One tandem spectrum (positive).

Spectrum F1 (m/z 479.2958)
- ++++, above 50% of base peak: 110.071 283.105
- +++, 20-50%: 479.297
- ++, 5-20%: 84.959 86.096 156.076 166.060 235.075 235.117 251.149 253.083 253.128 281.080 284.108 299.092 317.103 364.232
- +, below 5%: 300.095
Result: Fragment formulas: 364.232 C18H30N5O3+, 283.105 C11H15N4O5+, 235.117 C11H15N4O2+, 166.060 C7H8N3O2+, 110.071 C5H8N3+, 86.096 C5H12N+. C23H39N6O5+; most likely C23H38N6O5 as [M+H]+. No structure assigned. RT = 2.1 min.
Candidates for C23H38N6O5 [M+H]+, with the chance of each: CC(C)CC(N)C(=O)NC(CC(C)C)C(=O)NC(Cc1cnc[nH]1)C(=O)N1CCCC1C(=O)O (in silico): 0.04 | CCC(C)C(N)C(=O)NC(CC(C)C)C(=O)NC(Cc1cnc[nH]1)C(=O)N1CCCC1C(=O)O (in silico): 0.03 | CCC(C)C(NC(=O)C(N)CC(C)C)C(=O)NC(Cc1cnc[nH]1)C(=O)N1CCCC1C(=O)O (in silico): 0.03 | none of these: 0.90

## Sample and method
Sample origin: Burkholderia
Instrument: impact
Extract: solid-phase extraction
Time: 48 h
Medium: LB
Strain: Burkholderia cenocepacia J2315
Title: Burkholderia trimethoprim LB
MassIVE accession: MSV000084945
